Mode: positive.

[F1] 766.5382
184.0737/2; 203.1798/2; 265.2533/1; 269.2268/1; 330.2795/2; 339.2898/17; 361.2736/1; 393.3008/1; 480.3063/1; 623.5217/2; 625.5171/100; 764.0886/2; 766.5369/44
phosphatidylethanolamine; PE 38:5; C43H76NO8P; [M+H]+. RT 6.5 min.
Peak assignments: 766.5369 = C43H77NO8P+ (precursor) | 339.2898 = C21H39O3+

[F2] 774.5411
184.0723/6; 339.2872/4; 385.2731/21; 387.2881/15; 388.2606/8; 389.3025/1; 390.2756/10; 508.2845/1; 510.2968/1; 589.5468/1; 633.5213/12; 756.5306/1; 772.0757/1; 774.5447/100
Ion formula C45H77NO7P+; adduct and structure open. Estimated probability 0.98. RT 6.4 min.
Peak assignments: 774.5447 = C45H77NO7P+ (precursor) | 756.5306 = C45H75NO6P+ (H2O lost) | 510.2968 = C27H45NO6P+ | 508.2845 = C27H43NO6P+ | 390.2756 = C20H41NO4P+ | 389.3025 = C25H41O3+ | 388.2606 = C20H39NO4P+ | 387.2881 = C25H39O3+ | 339.2872 = C21H39O3+ | 184.0723 = C5H15NO4P+

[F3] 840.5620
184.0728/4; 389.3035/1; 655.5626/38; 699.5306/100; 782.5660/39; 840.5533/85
Unassigned. RT 6.3 min.

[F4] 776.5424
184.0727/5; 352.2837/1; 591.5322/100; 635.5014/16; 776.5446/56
Ion formula C41H79NO10P+; adduct and structure open. Estimated probability 1.00. RT 6.0 min.
Peak assignments: 776.5446 = C41H79NO10P+ (precursor) | 635.5014 = C35H72O7P+ (C6H7NO3 lost) | 591.5322 = C38H71O4+ (C3H8NO6P lost) | 184.0727 = C5H15NO4P+

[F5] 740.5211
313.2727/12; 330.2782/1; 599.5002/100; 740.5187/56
Ion formula C41H75NO8P+; adduct and structure open. Estimated probability 1.00. RT 6.4 min.
Peak assignments: 740.5187 = C41H75NO8P+ (precursor) | 599.5002 = C39H67O4+ (C2H8NO4P lost) | 313.2727 = C19H37O3+

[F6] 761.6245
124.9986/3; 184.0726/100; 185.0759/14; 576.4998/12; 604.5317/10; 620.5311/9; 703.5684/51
Unassigned. RT 5.9 min.

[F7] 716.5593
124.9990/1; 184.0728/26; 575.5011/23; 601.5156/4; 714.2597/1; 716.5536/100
Lipid: PC O-32:2 (C40H78NO7P, [M+H]+). RT 6.1 min.
Peak assignments: 716.5536 = C40H79NO7P+ (precursor) | 601.5156 = C39H69O4+ (CH10NO3P lost) | 575.5011 = C37H67O4+ (C3H12NO3P lost) | 184.0728 = C5H15NO4P+

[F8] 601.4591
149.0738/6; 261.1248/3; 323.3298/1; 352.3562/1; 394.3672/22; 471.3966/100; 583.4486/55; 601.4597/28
Likely formula C33H64N2O5S ([M+H]+, ion C33H65N2O5S+). Class: Fatty Acyls. Estimated probability 0.99. RT 5.8 min.
Possible structures for C33H64N2O5S [M+H]+ (probability): 19% CCCCCCCCCCCCCCCCCCCCCC(=O)SCCNC(=O)CCNC(=O)C(O)C(C)(C)CO (in silico) | 81% not listed
Peak assignments: 601.4597 = C33H65N2O5S+ (precursor) | 583.4486 = C33H63N2O4S+ (H2O lost) | 394.3672 = C25H48NO2+ | 149.0738 = C5H13N2OS+

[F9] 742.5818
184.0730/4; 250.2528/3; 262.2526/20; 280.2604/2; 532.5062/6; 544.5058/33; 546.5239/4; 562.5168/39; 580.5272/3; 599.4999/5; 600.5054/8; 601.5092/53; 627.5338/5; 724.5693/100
Likely formula C42H79NO9 ([M+H]+, ion C42H80NO9+). Estimated probability 0.99. RT 6.1 min.
Peak assignments: 724.5693 = C42H78NO8+ (H2O lost) | 627.5338 = C41H71O4+ (CH9NO5 lost) | 599.4999 = C39H67O4+ (C3H13NO5 lost) | 562.5168 = C36H68NO3+ (C6H12O6 lost) | 546.5239 = C36H68NO2+ (C6H12O7 lost) | 532.5062 = C35H66NO2+ | 262.2526 = C18H32N+

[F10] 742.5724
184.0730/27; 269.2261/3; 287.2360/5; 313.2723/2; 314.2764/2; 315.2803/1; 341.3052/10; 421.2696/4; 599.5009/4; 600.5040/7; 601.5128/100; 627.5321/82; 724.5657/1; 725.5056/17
Level 4: C42H80NO7P | [M+H]+. RT 6.3 min.
Peak assignments: 627.5321 = C41H71O4+ (CH10NO3P lost) | 421.2696 = C21H42O6P+ | 341.3052 = C21H41O3+ | 287.2360 = C20H31O+ | 184.0730 = C5H15NO4P+

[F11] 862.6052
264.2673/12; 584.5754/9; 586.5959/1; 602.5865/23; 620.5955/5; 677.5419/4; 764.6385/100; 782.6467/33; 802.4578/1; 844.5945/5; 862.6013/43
[M+H]+ of SHexCer 40:2;O2, C46H87NO11S. Estimated probability 0.98. RT 6.1 min.
Peak assignments: 862.6013 = C46H88NO11S+ (precursor) | 844.5945 = C46H86NO10S+ (H2O lost) | 782.6467 = C46H88NO8+ (SO3 lost) | 764.6385 = C46H86NO7+ (H2O4S lost) | 620.5955 = C40H78NO3+ | 602.5865 = C40H76NO2+ | 584.5754 = C40H74NO+ | 264.2673 = C18H34N+

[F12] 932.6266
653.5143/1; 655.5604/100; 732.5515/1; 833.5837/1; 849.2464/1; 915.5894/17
Likely formula C49H87O13P ([M+NH4]+, ion C49H91NO13P+). Estimated probability 1.00. RT 6.2 min.
Peak assignments: 915.5894 = C49H88O13P+ (NH3 lost)

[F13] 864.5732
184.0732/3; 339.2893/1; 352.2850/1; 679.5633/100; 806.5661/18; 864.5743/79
phosphatidylserine; PS 42:6; C48H82NO10P; [M+H]+. Sum composition; the individual chains are not resolved. RT 5.9 min.
Peak assignments: 864.5743 = C48H83NO10P+ (precursor) | 806.5661 = C46H81NO8P+ (C2H2O2 lost)

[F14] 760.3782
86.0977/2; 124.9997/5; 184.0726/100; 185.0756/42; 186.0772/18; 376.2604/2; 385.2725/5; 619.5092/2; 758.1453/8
No annotation. RT 6.4 min.

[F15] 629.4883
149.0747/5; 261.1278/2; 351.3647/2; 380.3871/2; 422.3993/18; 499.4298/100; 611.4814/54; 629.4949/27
Likely formula C35H68N2O5S ([M+H]+, ion C35H69N2O5S+). Estimated probability 0.98. RT 6.5 min.
Possible structures for C35H68N2O5S [M+H]+ (probability): 11% CCCCCCCCCCCCCCCCCCCCCCCC(=O)SCCNC(=O)CCNC(=O)C(O)C(C)(C)CO (in silico) | 89% not listed
Peak assignments: 629.4949 = C35H69N2O5S+ (precursor) | 611.4814 = C35H67N2O4S+ (H2O lost) | 422.3993 = C27H52NO2+ | 149.0747 = C5H13N2OS+

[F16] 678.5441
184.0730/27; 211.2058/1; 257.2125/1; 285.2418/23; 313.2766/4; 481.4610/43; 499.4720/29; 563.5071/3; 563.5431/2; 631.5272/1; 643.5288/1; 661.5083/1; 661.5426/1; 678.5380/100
Level 3: PC O-29:0 | C37H76NO7P | [M+H]+. Only the total of carbons and double bonds is known. RT 6.2 min.
Peak assignments: 678.5380 = C37H77NO7P+ (precursor) | 499.4720 = C31H63O4+ (C6H14NO3P lost) | 481.4610 = C31H61O3+ (C6H16NO4P lost) | 285.2418 = C17H33O3+ | 184.0730 = C5H15NO4P+

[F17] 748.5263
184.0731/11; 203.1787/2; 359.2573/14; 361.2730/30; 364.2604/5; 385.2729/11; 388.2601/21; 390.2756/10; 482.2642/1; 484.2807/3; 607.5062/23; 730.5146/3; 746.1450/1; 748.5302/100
Ion formula C43H75NO7P+; adduct and structure open. Class: Glycerophospholipids. Estimated probability 0.99. RT 6.4 min.
Peak assignments: 748.5302 = C43H75NO7P+ (precursor) | 730.5146 = C43H73NO6P+ (H2O lost) | 484.2807 = C25H43NO6P+ | 482.2642 = C25H41NO6P+ | 390.2756 = C20H41NO4P+ | 388.2601 = C20H39NO4P+ | 364.2604 = C18H39NO4P+ | 361.2730 = C23H37O3+ | 359.2573 = C23H35O3+ | 203.1787 = C15H23+ | 184.0731 = C5H15NO4P+

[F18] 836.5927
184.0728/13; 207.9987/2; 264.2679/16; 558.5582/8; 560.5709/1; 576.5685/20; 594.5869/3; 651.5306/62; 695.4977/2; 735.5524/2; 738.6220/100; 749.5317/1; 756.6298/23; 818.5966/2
[M+H]+ of SHexCer 38:1;O2, C44H85NO11S. Estimated probability 0.97. RT 6.1 min.
Peak assignments: 756.6298 = C44H86NO8+ (SO3 lost) | 738.6220 = C44H84NO7+ (H2O4S lost) | 651.5306 = C43H71O4+ (CH15NO7S lost) | 576.5685 = C38H74NO2+ | 558.5582 = C38H72NO+ | 264.2679 = C18H34N+ | 184.0728 = C9H12O4+•

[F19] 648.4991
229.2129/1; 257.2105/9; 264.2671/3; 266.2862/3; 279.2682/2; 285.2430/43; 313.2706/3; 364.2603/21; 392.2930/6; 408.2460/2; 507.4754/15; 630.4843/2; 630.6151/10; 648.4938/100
Likely formula C35H70NO7P ([M+H]+, ion C35H71NO7P+). Estimated probability 0.97. RT 6.5 min.
Peak assignments: 648.4938 = C35H71NO7P+ (precursor) | 630.4843 = C35H69NO6P+ (H2O lost) | 507.4754 = C33H63O3+ (C2H8NO4P lost) | 392.2930 = C20H43NO4P+ | 364.2603 = C18H39NO4P+ | 285.2430 = C17H33O3+ | 279.2682 = C19H35O+ | 264.2671 = C18H34N+ | 257.2105 = C15H29O3+

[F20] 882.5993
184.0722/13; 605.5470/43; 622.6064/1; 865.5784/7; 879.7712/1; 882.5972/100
Formula only (level 4): ion C45H89NO13P+; adduct uncertain. RT 6.2 min.
Peak assignments: 882.5972 = C45H89NO13P+ (precursor) | 865.5784 = C45H86O13P+ (NH3 lost) | 605.5470 = C39H73O4+ | 184.0722 = C5H15NO4P+

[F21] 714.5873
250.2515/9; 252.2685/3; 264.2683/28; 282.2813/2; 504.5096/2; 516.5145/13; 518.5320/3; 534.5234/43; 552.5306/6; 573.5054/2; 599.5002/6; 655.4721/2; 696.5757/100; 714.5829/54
Likely formula C41H79NO8 ([M+H]+, ion C41H80NO8+). Class: Sphingolipids. Estimated probability 0.99. RT 6.4 min.
Peak assignments: 714.5829 = C41H80NO8+ (precursor) | 696.5757 = C41H78NO7+ (H2O lost) | 599.5002 = C39H67O4+ (C2H13NO4 lost) | 534.5234 = C35H68NO2+ (C6H12O6 lost) | 516.5145 = C35H66NO+ (C6H14O7 lost) | 264.2683 = C18H34N+ | 250.2515 = C17H32N+

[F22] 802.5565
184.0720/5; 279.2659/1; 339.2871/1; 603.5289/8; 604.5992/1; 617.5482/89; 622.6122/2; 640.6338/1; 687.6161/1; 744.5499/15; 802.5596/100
PS 37:2, C43H80NO10P, [M+H]+; phosphatidylserine by its class-specific fragments. RT 6.1 min.
Peak assignments: 802.5596 = C43H81NO10P+ (precursor) | 744.5499 = C41H79NO8P+ (C2H2O2 lost) | 617.5482 = C40H73O4+ (C3H8NO6P lost)

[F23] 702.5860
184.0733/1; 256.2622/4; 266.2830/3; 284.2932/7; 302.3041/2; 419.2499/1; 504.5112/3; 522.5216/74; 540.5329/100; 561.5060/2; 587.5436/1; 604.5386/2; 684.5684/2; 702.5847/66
Level 3: C40H79NO8 | [M+H]+ | HexCer 34:0;O2 or isomer. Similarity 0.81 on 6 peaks. RT 6.4 min.
Peak assignments: 702.5847 = C40H80NO8+ (precursor) | 540.5329 = C34H70NO3+ (C6H10O5 lost) | 522.5216 = C34H68NO2+ (C6H12O6 lost) | 504.5112 = C34H66NO+ (C6H14O7 lost) | 284.2932 = C18H38NO+ | 266.2830 = C18H36N+ | 256.2622 = C16H34NO+

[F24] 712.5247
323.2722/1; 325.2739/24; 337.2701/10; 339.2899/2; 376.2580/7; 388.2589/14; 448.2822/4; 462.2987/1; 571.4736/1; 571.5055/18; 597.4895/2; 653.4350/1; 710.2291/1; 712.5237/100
Likely formula C40H74NO7P ([M+H]+, ion C40H75NO7P+). Estimated probability 0.97. RT 6.4 min.
Peak assignments: 712.5237 = C40H75NO7P+ (precursor) | 597.4895 = C39H65O4+ (CH10NO3P lost) | 571.5055 = C38H67O3+ (C2H8NO4P lost) | 462.2987 = C23H45NO6P+ | 448.2822 = C22H43NO6P+ | 388.2589 = C20H39NO4P+ | 339.2899 = C21H39O3+ | 325.2739 = C20H37O3+

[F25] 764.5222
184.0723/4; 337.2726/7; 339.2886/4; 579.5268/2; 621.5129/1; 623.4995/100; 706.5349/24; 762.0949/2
Fragments are those of a phosphatidylethanolamine. Mass fits PE 38:6, C43H74NO8P, as [M+H]+. Only the total of carbons and double bonds is known. RT 6.0 min.
Peak assignments: 339.2886 = C21H39O3+ | 337.2726 = C21H37O3+

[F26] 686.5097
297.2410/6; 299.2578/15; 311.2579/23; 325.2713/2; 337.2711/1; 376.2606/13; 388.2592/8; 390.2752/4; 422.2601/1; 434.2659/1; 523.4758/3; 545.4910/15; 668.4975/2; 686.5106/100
Likely formula C38H72NO7P ([M+H]+, ion C38H73NO7P+). Estimated probability 0.97. RT 6.4 min.
Peak assignments: 686.5106 = C38H73NO7P+ (precursor) | 668.4975 = C38H71NO6P+ (H2O lost) | 545.4910 = C36H65O3+ (C2H8NO4P lost) | 523.4758 = C36H61NO+• | 434.2659 = C21H41NO6P+ | 390.2752 = C20H41NO4P+ | 388.2592 = C20H39NO4P+ | 376.2606 = C19H39NO4P+ | 311.2579 = C19H35O3+ | 299.2578 = C18H35O3+ | 297.2410 = C18H33O3+

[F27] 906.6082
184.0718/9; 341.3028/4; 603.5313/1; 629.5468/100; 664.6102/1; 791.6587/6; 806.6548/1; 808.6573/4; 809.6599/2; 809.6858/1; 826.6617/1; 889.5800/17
Fragments are those of a phosphatidylinositol. Mass fits PI 38:3, C47H85O13P, as [M+NH4]+. RT 6.0 min.
Peak assignments: 889.5800 = C47H86O13P+ (NH3 lost) | 629.5468 = C41H73O4+ | 341.3028 = C21H41O3+

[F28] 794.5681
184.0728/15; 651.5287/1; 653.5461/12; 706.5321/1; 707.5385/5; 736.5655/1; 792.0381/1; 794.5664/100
Ion formula C45H81NO8P+; adduct and structure open. Estimated probability 0.95. RT 6.1 min.
Peak assignments: 794.5664 = C45H81NO8P+ (precursor) | 736.5655 = C43H79NO6P+ (C2H2O2 lost) | 707.5385 = C42H76O6P+ (C3H5NO2 lost) | 184.0728 = C5H15NO4P+

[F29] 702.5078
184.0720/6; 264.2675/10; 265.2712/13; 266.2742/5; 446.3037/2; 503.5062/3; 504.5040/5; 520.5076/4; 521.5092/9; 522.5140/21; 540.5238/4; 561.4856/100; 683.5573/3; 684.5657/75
Ion formula C38H73NO8P+; adduct and structure open. Estimated probability 0.98. RT 6.0 min.
Peak assignments: 561.4856 = C36H65O4+ (C2H8NO4P lost) | 520.5076 = C34H66NO2+ (C4H7O6P lost) | 264.2675 = C18H34N+

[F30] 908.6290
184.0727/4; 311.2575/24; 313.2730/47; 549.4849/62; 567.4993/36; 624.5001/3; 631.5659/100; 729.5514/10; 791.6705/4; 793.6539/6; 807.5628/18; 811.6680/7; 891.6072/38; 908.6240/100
Lipid: DGDG 16:0_16:1 (C47H86O15, [M+NH4]+). RT 6.3 min.
Peak assignments: 908.6240 = C47H90NO15+ (precursor) | 891.6072 = C47H87O15+ (NH3 lost) | 807.5628 = C46H79O11+ (CH11NO4 lost) | 729.5514 = C41H77O10+ (C6H13NO5 lost) | 631.5659 = C41H75O4+ | 567.4993 = C35H67O5+ | 549.4849 = C35H65O4+ | 313.2730 = C19H37O3+ | 311.2575 = C19H35O3+

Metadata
Organism or sample type: Mus musculus
This injection: enos background: +/+; material: sciatic nerve; health: control; genotype: db/m
Dataset: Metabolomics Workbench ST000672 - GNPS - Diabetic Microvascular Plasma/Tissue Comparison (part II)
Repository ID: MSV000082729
